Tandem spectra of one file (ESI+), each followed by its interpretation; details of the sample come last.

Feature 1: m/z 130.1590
(88.1125, 100)(C5H14N+) (89.1158, 4)
(130.1589, 66)(C8H20N+ (precursor))
ID: Ion formula C8H20N+; adduct and structure open. Likely class: Organonitrogen compounds. Confidence 1.00. Elutes at 409 s. CE 55.

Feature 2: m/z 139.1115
(55.0187, 10)(C3H3O+) (55.0550, 16)(C4H7+)
(57.0708, 7)(C4H9+) (69.0342, 100)(C4H5O+)
(69.0706, 32)(C5H9+) (79.0547, 10)(C6H7+)
(81.0704, 15)(C6H9+) (83.0496, 48)(C5H7O+)
(93.0703, 24)(C7H9+) (95.0859, 15)(C7H11+)
(97.0651, 15)(C6H9O+) (121.0283, 12)
(121.1013, 14)(C9H13+) (139.1116, 42)(C9H15O+ (precursor))
ID: Ion C9H15O+, likely [M+H]+ of C9H14O; structure open. Confidence 0.94. Elutes at 413 s. CE 55.
Candidates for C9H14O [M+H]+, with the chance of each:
3,6-dimethylhept-5-en-1-yn-3-ol, C#CC(C)(O)CC=C(C)C 0.05
Isophorone, CC1=CC(=O)CC(C)(C)C1 0.05
none of these 0.90

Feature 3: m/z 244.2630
(53.0030, 7) (55.0551, 21)(C4H7+)
(57.0707, 100)(C4H9+) (62.0608, 46)(C2H8NO+)
(67.0550, 10)(C5H7+) (69.0706, 12)(C5H9+)
(71.0862, 36)(C5H11+) (79.0548, 14)
(81.0705, 14)(C6H9+) (83.0861, 6)(C6H11+)
(85.1016, 15)(C6H13+) (93.0702, 11)
(95.0859, 6)(C7H11+) (244.2630, 11)(C15H34NO+ (precursor))
ID: Ion C15H34NO+, likely [M+H]+ of C15H33NO; structure open. Confidence 0.93. Elutes at 418 s. CE 55.
Candidates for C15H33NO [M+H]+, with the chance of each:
2-(tridecan-2-ylamino)ethanol, CCCCCCCCCCCC(C)NCCO 0.15
none of these 0.85

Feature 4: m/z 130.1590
(88.1125, 100)(C5H14N+) (130.1590, 80)(C8H20N+ (precursor))
ID: Ion formula C8H20N+; adduct and structure open. Likely class: Organonitrogen compounds. Confidence 1.00. Elutes at 419 s. CE 55.

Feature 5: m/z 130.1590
(84.0450, 4) (86.0970, 4)(C5H12N+)
(88.1126, 100)(C5H14N+) (130.1590, 72)(C8H20N+ (precursor))
ID: Ion formula C8H20N+; adduct and structure open. Confidence 1.00. Elutes at 429 s. CE 55.

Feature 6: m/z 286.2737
(57.0618, 9) (57.0707, 46)(C4H9+)
(58.0657, 26)(C3H8N+) (59.0684, 9)
(65.0062, 5) (71.0773, 5)
(71.0862, 19)(C5H11+) (72.0806, 10)(C4H10N+)
(73.0840, 10) (74.0872, 5)
(85.1017, 7)(C6H13+) (86.0605, 100)(C4H8NO+)
(100.0760, 22)(C5H10NO+) (268.2629, 17)
ID: Ion C17H36NO2+, likely [M+H]+ of C17H35NO2; structure open. Confidence 0.94. Elutes at 433 s. CE 55.

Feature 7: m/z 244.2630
(57.0707, 100)(C4H9+) (58.0660, 15)(C3H8N+)
(62.0609, 36)(C2H8NO+) (70.0659, 5)(C4H8N+)
(71.0862, 34)(C5H11+) (85.1017, 10)(C6H13+)
(226.2526, 18)(C15H32N+) (244.2634, 43)(C15H34NO+ (precursor))
ID: Ion C15H34NO+, likely [M+H]+ of C15H33NO; structure open. Confidence 0.96. Elutes at 437 s. CE 55.
Candidates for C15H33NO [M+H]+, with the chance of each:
2-(tridecan-2-ylamino)ethanol, CCCCCCCCCCCC(C)NCCO 0.15
none of these 0.85

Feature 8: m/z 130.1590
(88.1125, 100)(C5H14N+) (89.1159, 5)
(130.1589, 77)(C8H20N+ (precursor))
ID: Ion formula C8H20N+; adduct and structure open. Likely class: Organonitrogen compounds. Confidence 1.00. Elutes at 438 s. CE 55.

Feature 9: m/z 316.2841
(57.0707, 97)(C4H9+) (60.0452, 5)(C2H6NO+)
(70.0658, 49)(C4H8N+) (71.0862, 47)(C5H11+)
(73.0290, 88)(C3H5O2+) (85.1018, 15)(C6H13+)
(88.0761, 100)(C4H10NO+) (116.0706, 8)(C5H10NO2+)
(134.0810, 14)(C5H12NO3+) (244.2634, 6)(C15H34NO+)
ID: Ion formula C18H38NO3+; adduct and structure open. Confidence 0.99. Elutes at 438 s. CE 55.

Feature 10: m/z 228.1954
(55.0551, 54)(C4H7+) (57.0707, 12)(C4H9+)
(67.0549, 72)(C5H7+) (69.0706, 23)(C5H9+)
(79.0547, 10)(C6H7+) (81.0704, 64)(C6H9+)
(83.0860, 24)(C6H11+) (91.0546, 9)(C7H7+)
(93.0702, 14)(C7H9+) (95.0859, 100)(C7H11+)
(97.1015, 8)(C7H13+) (109.1014, 31)(C8H13+)
(119.0858, 6)(C9H11+) (133.1010, 6)(C10H13+)
ID: Ion formula C13H26NO2+; adduct and structure open. Confidence 1.00. Elutes at 439 s. CE 55.

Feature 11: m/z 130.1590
(88.1125, 100)(C5H14N+) (89.1158, 4)
(130.1590, 72)(C8H20N+ (precursor))
ID: Ion formula C8H20N+; adduct and structure open. Likely class: Organonitrogen compounds. Confidence 1.00. Elutes at 448 s. CE 55.

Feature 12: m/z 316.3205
(57.0707, 100)(C4H9+) (70.0659, 58)
(71.0862, 42)(C5H11+) (85.1017, 17)(C6H13+)
(88.0761, 72) (106.0865, 66)
(316.3205, 7)(C19H42NO2+ (precursor))
ID: Ion formula C19H42NO2+; adduct and structure open. Confidence 1.00. Elutes at 454 s. CE 55.

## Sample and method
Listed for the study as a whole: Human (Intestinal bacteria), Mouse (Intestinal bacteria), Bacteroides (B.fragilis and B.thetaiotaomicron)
Instrument: Thermo Q-Exactive HF
Sample: time: 24 h; treatment: 13C-labelled inulin tracer; method: Fmoc-derivatization-LC-HRMS; material: microbial cells; sample source: Human feces
Study: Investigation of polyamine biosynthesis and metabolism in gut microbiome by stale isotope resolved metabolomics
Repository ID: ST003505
